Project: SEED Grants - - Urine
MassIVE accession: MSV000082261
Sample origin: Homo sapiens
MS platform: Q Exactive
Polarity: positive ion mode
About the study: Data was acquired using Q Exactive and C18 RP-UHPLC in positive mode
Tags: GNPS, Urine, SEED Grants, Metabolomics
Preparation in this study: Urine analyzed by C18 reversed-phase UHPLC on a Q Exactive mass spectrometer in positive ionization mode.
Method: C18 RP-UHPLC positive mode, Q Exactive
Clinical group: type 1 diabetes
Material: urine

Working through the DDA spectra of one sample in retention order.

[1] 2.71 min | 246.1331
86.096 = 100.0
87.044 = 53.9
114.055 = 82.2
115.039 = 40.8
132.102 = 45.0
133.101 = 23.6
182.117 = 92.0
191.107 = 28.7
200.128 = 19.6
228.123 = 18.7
Ion C11H20NO5+, likely [M+H]+ of C11H19NO5; structure open. Class: Carboxylic acids and derivatives.
Candidates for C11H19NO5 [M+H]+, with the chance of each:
2-(4-carboxybutanoylamino)-3-methylpentanoic acid, CCC(C)C(NC(=O)CCCC(=O)O)C(=O)O (15%)
something else (85%)
Fragment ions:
228.123 C11H18NO4+
200.128 C10H18NO3+
182.117 C10H16NO2+
133.101 C10H13+
132.102 C6H14NO2+
115.039 C5H7O3+
114.055 C5H8NO2+
87.044 C4H7O2+
86.096 C5H12N+

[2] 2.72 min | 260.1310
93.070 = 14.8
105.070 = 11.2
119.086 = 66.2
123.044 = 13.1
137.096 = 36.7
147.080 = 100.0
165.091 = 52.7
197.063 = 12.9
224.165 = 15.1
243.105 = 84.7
Ion formula C12H22NO3S+; adduct and structure open.
Fragment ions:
243.105 C12H19O3S+
197.063 C10H13O2S+
165.091 C10H13O2+
147.080 C10H11O+
137.096 C9H13O+
123.044 C7H7O2+
119.086 C9H11+
105.070 C8H9+
93.070 C7H9+

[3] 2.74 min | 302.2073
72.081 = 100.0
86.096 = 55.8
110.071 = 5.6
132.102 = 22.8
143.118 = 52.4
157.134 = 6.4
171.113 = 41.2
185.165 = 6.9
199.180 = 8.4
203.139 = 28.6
Ion C14H28N3O4+, likely [M+H]+ of C14H27N3O4; structure open.
Candidates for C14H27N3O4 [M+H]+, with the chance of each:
Ala-Val-Ile, CCC(C)C(NC(=O)C(NC(=O)C(C)N)C(C)C)C(=O)O (17%)
Ala-Val-Leu, CC(C)CC(NC(=O)C(NC(=O)C(C)N)C(C)C)C(=O)O (12%)
something else (71%)
Fragment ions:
203.139 C9H19N2O3+
199.180 C11H23N2O+
185.165 C10H21N2O+
171.113 C8H15N2O2+
157.134 C8H17N2O+
143.118 C7H15N2O+
132.102 C6H14NO2+
110.071 C5H8N3+
86.096 C5H12N+
72.081 C4H10N+

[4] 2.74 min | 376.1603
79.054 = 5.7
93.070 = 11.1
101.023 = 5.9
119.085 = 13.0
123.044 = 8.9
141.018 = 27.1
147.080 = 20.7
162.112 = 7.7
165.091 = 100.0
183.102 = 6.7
Ion C16H26NO9+, likely [M+NH4]+ of C16H22O9; structure open.
Fragment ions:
183.102 C10H15O3+
165.091 C10H13O2+
162.112 C7H16NO3+
147.080 C10H11O+
141.018 C6H5O4+
123.044 C7H7O2+
119.085 C9H11+
101.023 C4H5O3+
93.070 C7H9+
79.054 C6H7+

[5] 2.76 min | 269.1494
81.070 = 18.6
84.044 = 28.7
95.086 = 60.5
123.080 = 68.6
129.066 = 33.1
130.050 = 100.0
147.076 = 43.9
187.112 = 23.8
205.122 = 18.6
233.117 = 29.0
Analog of FA 10:2 amide of glutamine; mass difference -28.0313, -C2H4. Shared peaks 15, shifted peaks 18. Likely C13H20N2O4, observed as [M+H]+. Likely change: C2H4 fewer (chain two carbons shorter). Treat the relationship as a lead only.
Fragment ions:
147.076 C5H11N2O3+
130.050 C5H8NO3+
129.066 C5H9N2O2+
123.080 C8H11O+
95.086 C7H11+
84.044 C4H6NO+
81.070 C6H9+

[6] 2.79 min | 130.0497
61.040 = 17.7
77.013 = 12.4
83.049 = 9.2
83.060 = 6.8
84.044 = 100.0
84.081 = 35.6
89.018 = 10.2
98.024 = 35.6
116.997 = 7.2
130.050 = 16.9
Ion formula C5H8NO3+; adduct and structure open. Possibly formed in the source.
Fragment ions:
130.050 C5H8NO3+ precursor
98.024 C4H4NO2+
84.044 C4H6NO+

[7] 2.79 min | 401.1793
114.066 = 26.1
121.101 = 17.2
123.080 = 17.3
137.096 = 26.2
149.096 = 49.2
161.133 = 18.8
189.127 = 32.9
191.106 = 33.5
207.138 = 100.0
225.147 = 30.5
Ion C19H29O9+, likely [M+H]+ of C19H28O9; structure open.
Fragment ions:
225.147 C13H21O3+
207.138 C13H19O2+
191.106 C12H15O2+
189.127 C13H17O+
161.133 C12H17+
149.096 C10H13O+
137.096 C9H13O+
123.080 C8H11O+
121.101 C9H13+

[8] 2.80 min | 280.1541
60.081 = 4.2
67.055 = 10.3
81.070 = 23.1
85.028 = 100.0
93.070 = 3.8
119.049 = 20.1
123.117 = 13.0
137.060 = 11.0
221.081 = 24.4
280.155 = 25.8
Ion formula C15H22NO4+; adduct and structure open. Class: Benzene and substituted derivatives.
Fragment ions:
280.155 C15H22NO4+ precursor
221.081 C12H13O4+
137.060 C8H9O2+
123.117 C9H15+
119.049 C8H7O+
85.028 C4H5O2+
81.070 C6H9+
67.055 C5H7+
60.081 C3H10N+

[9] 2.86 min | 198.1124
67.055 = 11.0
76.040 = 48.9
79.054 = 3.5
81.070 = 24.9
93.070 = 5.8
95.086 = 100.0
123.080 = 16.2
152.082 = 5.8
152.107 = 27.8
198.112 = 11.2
Ion formula C10H16NO3+; adduct and structure open. Class: Carboxylic acids and derivatives.
Fragment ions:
198.112 C10H16NO3+ precursor
152.107 C9H14NO+
123.080 C8H11O+
95.086 C7H11+
93.070 C7H9+
81.070 C6H9+
76.040 C2H6NO2+
67.055 C5H7+

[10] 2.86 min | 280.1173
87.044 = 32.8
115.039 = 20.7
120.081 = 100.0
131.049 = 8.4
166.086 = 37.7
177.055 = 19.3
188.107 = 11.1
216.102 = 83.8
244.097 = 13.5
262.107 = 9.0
Ion C14H18NO5+, likely [M+H]+ of C14H17NO5; structure open. Class: Carboxylic acids and derivatives.
Candidates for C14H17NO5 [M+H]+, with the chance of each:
5-[[(1S)-1-carboxy-2-phenylethyl]amino]-5-oxopentanoic acid, O=C(O)CCCC(=O)NC(Cc1ccccc1)C(=O)O (14%)
CC(CC(=O)NC(Cc1ccccc1)C(=O)O)C(=O)O (in silico) (4%)
CC(CC(=O)O)C(=O)NC(Cc1ccccc1)C(=O)O (in silico) (4%)
something else (78%)
Fragment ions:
262.107 C14H16NO4+
244.097 C14H14NO3+
216.102 C13H14NO2+
188.107 C12H14NO+
177.055 C10H9O3+
166.086 C9H12NO2+
131.049 C9H7O+
120.081 C8H10N+
115.039 C5H7O3+
87.044 C4H7O2+

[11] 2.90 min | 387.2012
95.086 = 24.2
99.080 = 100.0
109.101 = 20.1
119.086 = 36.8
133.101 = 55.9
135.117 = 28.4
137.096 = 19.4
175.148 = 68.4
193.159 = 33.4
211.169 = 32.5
Ion formula C19H31O8+; adduct and structure open.
Fragment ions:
211.169 C13H23O2+
193.159 C13H21O+
175.148 C13H19+
137.096 C9H13O+
135.117 C10H15+
133.101 C10H13+
119.086 C9H11+
109.101 C8H13+
99.080 C6H11O+
95.086 C7H11+

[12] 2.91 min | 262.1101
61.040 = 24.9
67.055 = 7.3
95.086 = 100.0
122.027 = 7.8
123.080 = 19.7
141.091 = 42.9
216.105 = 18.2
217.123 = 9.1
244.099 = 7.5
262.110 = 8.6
Ion C11H20NO4S+, likely [M+H]+ of C11H19NO4S; structure open. Class: Carboxylic acids and derivatives.
Fragment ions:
262.110 C11H20NO4S+ precursor
244.099 C11H18NO3S+
216.105 C10H18NO2S+
141.091 C8H13O2+
123.080 C8H11O+
122.027 C3H8NO2S+
95.086 C7H11+
67.055 C5H7+

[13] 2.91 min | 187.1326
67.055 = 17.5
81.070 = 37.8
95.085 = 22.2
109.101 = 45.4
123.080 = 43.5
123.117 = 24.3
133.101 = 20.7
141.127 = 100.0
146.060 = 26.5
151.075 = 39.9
Ion C10H19O3+, likely [M+H]+ of C10H18O3; structure open.
Candidates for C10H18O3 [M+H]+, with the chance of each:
5-Oxodecanoic acid, CCCCCC(=O)CCCC(=O)O (11%)
something else (89%)
Fragment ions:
141.127 C9H17O+
133.101 C10H13+
123.117 C9H15+
123.080 C8H11O+
109.101 C8H13+
95.085 C7H11+
81.070 C6H9+
67.055 C5H7+

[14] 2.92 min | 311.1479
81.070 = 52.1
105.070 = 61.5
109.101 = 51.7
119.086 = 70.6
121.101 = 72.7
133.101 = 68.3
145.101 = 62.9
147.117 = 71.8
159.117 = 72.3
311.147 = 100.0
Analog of Verrucarol (CC1=CC2OC3CC(O)C(C)(C2(CO)CC1)C31CO1); mass difference +43.9898, +CO2. 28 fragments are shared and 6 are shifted. So [M+H]+ of C16H22O6. The link is tentative.
Fragment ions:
311.147 C16H23O6+ precursor
159.117 C12H15+
147.117 C11H15+
145.101 C11H13+
133.101 C10H13+
121.101 C9H13+
119.086 C9H11+
109.101 C8H13+
105.070 C8H9+
81.070 C6H9+

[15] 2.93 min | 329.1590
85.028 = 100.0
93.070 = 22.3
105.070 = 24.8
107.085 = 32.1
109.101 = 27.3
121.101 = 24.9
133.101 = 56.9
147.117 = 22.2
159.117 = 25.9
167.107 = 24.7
Ion formula C16H25O7+; adduct and structure open.
Fragment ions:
167.107 C10H15O2+
159.117 C12H15+
147.117 C11H15+
133.101 C10H13+
121.101 C9H13+
109.101 C8H13+
107.085 C8H11+
105.070 C8H9+
93.070 C7H9+
85.028 C4H5O2+

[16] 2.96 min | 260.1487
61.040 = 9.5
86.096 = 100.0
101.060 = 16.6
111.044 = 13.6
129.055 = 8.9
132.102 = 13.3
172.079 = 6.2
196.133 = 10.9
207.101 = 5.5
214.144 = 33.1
Level 3: related to the [M+H]+ ion of 3-hydroxypentanoyl leucine, CCC(O)CC(=O)NC(CC(C)C)C(=O)O, with +CO (+27.9949 Da). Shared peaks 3, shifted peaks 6. That gives C12H21NO5 ([M+H]+). The scaffold is a hypothesis.
Fragment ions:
214.144 C11H20NO3+
196.133 C11H18NO2+
132.102 C6H14NO2+
129.055 C6H9O3+
111.044 C6H7O2+
101.060 C5H9O2+
86.096 C5H12N+

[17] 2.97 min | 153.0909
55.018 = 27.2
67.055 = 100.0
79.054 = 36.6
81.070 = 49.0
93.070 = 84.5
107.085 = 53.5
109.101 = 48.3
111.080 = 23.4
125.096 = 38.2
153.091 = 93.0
Ion formula C9H13O2+; adduct and structure open.
Fragment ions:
153.091 C9H13O2+ precursor
125.096 C8H13O+
111.080 C7H11O+
109.101 C8H13+
107.085 C8H11+
93.070 C7H9+
81.070 C6H9+
79.054 C6H7+
67.055 C5H7+
55.018 C3H3O+

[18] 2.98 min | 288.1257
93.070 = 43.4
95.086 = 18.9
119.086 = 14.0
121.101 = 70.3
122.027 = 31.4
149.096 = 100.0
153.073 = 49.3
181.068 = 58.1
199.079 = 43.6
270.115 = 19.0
Ion formula C13H22NO4S+; adduct and structure open.
Fragment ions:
270.115 C13H20NO3S+
199.079 C10H15O2S+
181.068 C10H13OS+
153.073 C9H13S+
149.096 C10H13O+
122.027 C3H8NO2S+
121.101 C9H13+
119.086 C9H11+
95.086 C7H11+
93.070 C7H9+

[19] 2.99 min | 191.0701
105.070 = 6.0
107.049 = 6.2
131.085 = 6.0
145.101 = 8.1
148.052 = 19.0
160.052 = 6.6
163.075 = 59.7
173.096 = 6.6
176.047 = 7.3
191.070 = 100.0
Ion formula C11H11O3+; adduct and structure open.
Fragment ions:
191.070 C11H11O3+ precursor
176.047 C10H8O3+•
163.075 C10H11O2+
160.052 C10H8O2+•
148.052 C9H8O2+•
107.049 C7H7O+
105.070 C8H9+

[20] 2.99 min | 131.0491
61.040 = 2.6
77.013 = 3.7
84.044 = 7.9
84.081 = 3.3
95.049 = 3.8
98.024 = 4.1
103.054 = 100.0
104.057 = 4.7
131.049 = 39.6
Ion formula C9H7O+; adduct and structure open.
Candidates, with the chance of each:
Indenone, O=C1C=Cc2ccccc21 as [M+H]+ (5%)
Cinnamic acid, O=C(O)C=Cc1ccccc1 as [M+H-H2O]+ (5%)
something else (90%)
Fragment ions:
131.049 C9H7O+ precursor
103.054 C8H7+

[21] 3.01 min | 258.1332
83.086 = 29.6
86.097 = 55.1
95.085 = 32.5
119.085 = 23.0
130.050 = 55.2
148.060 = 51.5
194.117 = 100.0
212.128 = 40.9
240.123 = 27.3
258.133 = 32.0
Ion C12H20NO5+, likely [M+H]+ of C12H19NO5; structure open. Class: Carboxylic acids and derivatives.
Candidates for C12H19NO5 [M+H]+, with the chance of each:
2-[[(E)-hept-2-enoyl]amino]pentanedioic acid, CCCCC=CC(=O)NC(CCC(=O)O)C(=O)O (18%)
CCC(C)C(NC(=O)CC=CCC(=O)O)C(=O)O (in silico) (3%)
something else (79%)
Fragment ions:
258.133 C12H20NO5+ precursor
240.123 C12H18NO4+
212.128 C11H18NO3+
194.117 C11H16NO2+
148.060 C5H10NO4+
130.050 C5H8NO3+
119.085 C9H11+
95.085 C7H11+
86.097 C5H12N+
83.086 C6H11+

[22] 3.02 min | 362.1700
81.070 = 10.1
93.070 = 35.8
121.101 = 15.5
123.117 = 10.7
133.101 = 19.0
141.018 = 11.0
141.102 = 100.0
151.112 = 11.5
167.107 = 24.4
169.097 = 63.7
Best formula C18H23N3O5 as [M+H]+; not identified further.
Fragment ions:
169.097 C8H13N2O2+
167.107 C10H15O2+
151.112 C10H15O+
141.102 C7H13N2O+
141.018 C6H5O4+
133.101 C10H13+
123.117 C9H15+
121.101 C9H13+
93.070 C7H9+
81.070 C6H9+

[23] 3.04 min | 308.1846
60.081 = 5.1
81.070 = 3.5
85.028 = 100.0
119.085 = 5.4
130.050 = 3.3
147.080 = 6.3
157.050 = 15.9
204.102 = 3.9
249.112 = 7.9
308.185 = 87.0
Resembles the [M]+ spectrum of CAR 4:0 (m/z 232.1543); the precursor differs by +C6H4. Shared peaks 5, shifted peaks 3. Ion formula C17H26NO4+. Treat the relationship as a lead only.
Fragment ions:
308.185 C17H26NO4+ precursor
249.112 C14H17O4+
147.080 C10H11O+
119.085 C9H11+
85.028 C4H5O2+
60.081 C3H10N+

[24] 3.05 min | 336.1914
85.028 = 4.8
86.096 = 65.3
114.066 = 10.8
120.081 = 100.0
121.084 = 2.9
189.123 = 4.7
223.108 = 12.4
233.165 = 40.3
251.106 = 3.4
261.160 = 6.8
Ion C17H26N3O4+, likely [M+H]+ of C17H25N3O4; structure open.
Candidates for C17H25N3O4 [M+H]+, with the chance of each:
Ile-Phe-Gly, CCC(C)C(N)C(=O)NC(Cc1ccccc1)C(=O)NCC(=O)O (48%)
something else (52%)
Fragment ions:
261.160 C15H21N2O2+
233.165 C14H21N2O+
223.108 C11H15N2O3+
189.123 C8H17N2O3+
120.081 C8H10N+
114.066 C4H8N3O+
86.096 C5H12N+
85.028 C4H5O2+

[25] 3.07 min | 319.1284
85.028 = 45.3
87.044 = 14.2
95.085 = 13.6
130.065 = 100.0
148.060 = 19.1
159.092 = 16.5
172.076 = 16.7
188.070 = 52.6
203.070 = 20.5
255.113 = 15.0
Best formula C16H18N2O5 as [M+H]+; not identified further.
Fragment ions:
255.113 C15H15N2O2+
203.070 C12H11O3+
188.070 C11H10NO2+
172.076 C11H10NO+
159.092 C10H11N2+
148.060 C5H10NO4+
130.065 C9H8N+
95.085 C7H11+
87.044 C4H7O2+
85.028 C4H5O2+

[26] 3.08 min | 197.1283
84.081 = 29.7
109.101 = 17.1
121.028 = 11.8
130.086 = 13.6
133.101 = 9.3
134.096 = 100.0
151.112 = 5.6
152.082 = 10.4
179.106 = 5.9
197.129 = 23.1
Ion C10H17N2O2+, likely [M+H]+ of C10H16N2O2; structure open. Class: Carboxylic acids and derivatives.
Candidates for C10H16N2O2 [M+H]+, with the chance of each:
alpha-Amino-1H-pyrrole-1-hexanoic acid, NC(CCCCn1cccc1)C(=O)O (35%)
Amyclenomycin, NC1C=CC(CCC(N)C(=O)O)C=C1 (11%)
something else (54%)
Fragment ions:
197.129 C10H17N2O2+ precursor
134.096 C9H12N+
130.086 C6H12NO2+
109.101 C8H13+
84.081 C5H10N+

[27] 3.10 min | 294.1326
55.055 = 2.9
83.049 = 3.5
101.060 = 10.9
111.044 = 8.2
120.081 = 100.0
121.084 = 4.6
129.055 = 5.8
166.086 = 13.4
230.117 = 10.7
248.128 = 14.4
Ion C15H20NO5+, likely [M+H]+ of C15H19NO5; structure open.
Candidates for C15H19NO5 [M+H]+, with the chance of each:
6-[(1-carboxy-2-phenylethyl)amino]-6-oxohexanoic acid, O=C(O)CCCCC(=O)NC(Cc1ccccc1)C(=O)O (in silico) (22%)
something else (78%)
Fragment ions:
248.128 C14H18NO3+
230.117 C14H16NO2+
166.086 C9H12NO2+
129.055 C6H9O3+
120.081 C8H10N+
111.044 C6H7O2+
101.060 C5H9O2+

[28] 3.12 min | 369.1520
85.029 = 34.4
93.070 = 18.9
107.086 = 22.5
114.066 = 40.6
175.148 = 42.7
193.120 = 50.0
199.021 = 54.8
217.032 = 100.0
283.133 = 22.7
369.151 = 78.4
Ion C16H26NaO8+, likely [M+Na]+ of C16H26O8; structure open.
Fragment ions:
369.151 C16H26NaO8+ precursor
217.032 C6H10NaO7+
199.021 C6H8NaO6+
193.120 C10H18NaO2+
175.148 C13H19+
107.086 C8H11+
93.070 C7H9+
85.029 C4H5O2+

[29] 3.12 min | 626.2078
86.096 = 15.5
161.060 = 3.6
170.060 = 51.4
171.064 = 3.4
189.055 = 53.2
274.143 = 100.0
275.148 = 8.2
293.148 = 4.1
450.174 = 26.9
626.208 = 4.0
Ion C28H36NO15+, likely [M+H]+ of C28H35NO15; structure open.
Fragment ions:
626.208 C28H36NO15+ precursor
274.143 C16H20NO3+
189.055 C11H9O3+
170.060 C11H8NO+
86.096 C5H12N+

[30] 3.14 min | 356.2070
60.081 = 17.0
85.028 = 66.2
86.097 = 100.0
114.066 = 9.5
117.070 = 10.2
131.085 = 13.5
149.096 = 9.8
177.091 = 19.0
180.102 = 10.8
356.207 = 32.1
Level 3: CAR 11:3;O2 | C18H29NO6 | [M+H]+.
Fragment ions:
356.207 C18H30NO6+ precursor
180.102 C10H14NO2+
177.091 C11H13O2+
149.096 C10H13O+
131.085 C10H11+
117.070 C9H9+
86.097 C5H12N+
85.028 C4H5O2+
60.081 C3H10N+

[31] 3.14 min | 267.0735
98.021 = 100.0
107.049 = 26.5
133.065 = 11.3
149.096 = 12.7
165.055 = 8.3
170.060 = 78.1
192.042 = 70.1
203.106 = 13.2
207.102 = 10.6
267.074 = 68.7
Ion C13H12N2NaO3+, likely [M+Na]+ of C13H12N2O3; structure open.
Candidates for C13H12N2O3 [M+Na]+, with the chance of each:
Indolyl-3-acryloylglycine, O=C(O)CNC(=O)C=Cc1c[nH]c2ccccc12 (18%)
2-[3-(1H-indol-2-yl)prop-2-enoylamino]acetic acid, O=C(O)CNC(=O)C=Cc1cc2ccccc2[nH]1 (18%)
something else (64%)
Fragment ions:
267.074 C13H12N2NaO3+ precursor
192.042 C11H7NNaO+
170.060 C11H8NO+
165.055 C9H9O3+
133.065 C9H9O+
107.049 C7H7O+
98.021 C2H5NNaO2+

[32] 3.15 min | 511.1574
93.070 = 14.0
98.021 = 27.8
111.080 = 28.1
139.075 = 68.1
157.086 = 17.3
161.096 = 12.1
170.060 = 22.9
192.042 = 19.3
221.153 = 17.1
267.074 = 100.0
Ion formula C26H24N4NaO6+; adduct and structure open.
Fragment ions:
192.042 C11H7NNaO+
170.060 C11H8NO+
161.096 C11H13O+
157.086 C8H13O3+
139.075 C8H11O2+
111.080 C7H11O+
98.021 C2H5NNaO2+
93.070 C7H9+

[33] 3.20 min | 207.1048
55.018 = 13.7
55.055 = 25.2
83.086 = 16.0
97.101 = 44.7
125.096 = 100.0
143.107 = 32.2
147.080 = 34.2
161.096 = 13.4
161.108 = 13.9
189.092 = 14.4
Ion C9H19O3S+, likely [M+H]+ of C9H18O3S; structure open.
Candidates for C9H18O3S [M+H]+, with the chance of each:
C[S+]([O-])CCCCCCCC(=O)O (in silico) (12%)
something else (88%)
Fragment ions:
143.107 C8H15O2+
125.096 C8H13O+
97.101 C7H13+
83.086 C6H11+
55.055 C4H7+
55.018 C3H3O+

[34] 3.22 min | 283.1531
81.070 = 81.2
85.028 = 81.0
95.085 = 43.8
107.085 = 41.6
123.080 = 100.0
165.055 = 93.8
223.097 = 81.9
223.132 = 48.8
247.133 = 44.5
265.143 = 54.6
Ion formula C15H23O5+; adduct and structure open.
Fragment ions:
265.143 C15H21O4+
247.133 C15H19O3+
223.132 C13H19O3+
223.097 C12H15O4+
165.055 C9H9O3+
123.080 C8H11O+
107.085 C8H11+
95.085 C7H11+
85.028 C4H5O2+
81.070 C6H9+

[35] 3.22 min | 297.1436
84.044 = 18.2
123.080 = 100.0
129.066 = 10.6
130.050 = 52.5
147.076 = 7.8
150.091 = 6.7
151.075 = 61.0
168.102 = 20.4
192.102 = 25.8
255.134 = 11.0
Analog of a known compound (NC(=O)CCC(NC(=O)CCc1ccccc1)C(=O)O); mass difference +18.0106, +H2O. (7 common, 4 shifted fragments) That gives C14H21N2O5+. Treat the relationship as a lead only.
Fragment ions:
168.102 C9H14NO2+
151.075 C9H11O2+
150.091 C9H12NO+
147.076 C5H11N2O3+
130.050 C5H8NO3+
129.066 C5H9N2O2+
123.080 C8H11O+
84.044 C4H6NO+

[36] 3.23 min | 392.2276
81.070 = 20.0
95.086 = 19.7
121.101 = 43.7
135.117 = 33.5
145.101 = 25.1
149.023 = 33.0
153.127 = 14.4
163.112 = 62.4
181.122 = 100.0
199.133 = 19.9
Ion C18H34NO8+, likely [M+NH4]+ of C18H30O8; structure open.
Fragment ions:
199.133 C11H19O3+
181.122 C11H17O2+
163.112 C11H15O+
153.127 C10H17O+
149.023 C8H5O3+
145.101 C11H13+
135.117 C10H15+
121.101 C9H13+
95.086 C7H11+
81.070 C6H9+

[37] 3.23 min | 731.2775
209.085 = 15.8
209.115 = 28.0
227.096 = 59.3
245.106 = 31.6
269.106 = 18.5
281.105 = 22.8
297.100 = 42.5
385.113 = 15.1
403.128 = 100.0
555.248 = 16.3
Unknown.

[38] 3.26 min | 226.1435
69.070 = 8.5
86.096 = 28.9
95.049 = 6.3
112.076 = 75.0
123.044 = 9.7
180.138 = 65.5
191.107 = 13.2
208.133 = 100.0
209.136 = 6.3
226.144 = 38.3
Ion C12H20NO3+, likely [M+H]+ of C12H19NO3; structure open.
Fragment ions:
226.144 C12H20NO3+ precursor
208.133 C12H18NO2+
191.107 C12H15O2+
180.138 C11H18NO+
123.044 C7H7O2+
112.076 C6H10NO+
95.049 C6H7O+
86.096 C5H12N+
69.070 C5H9+
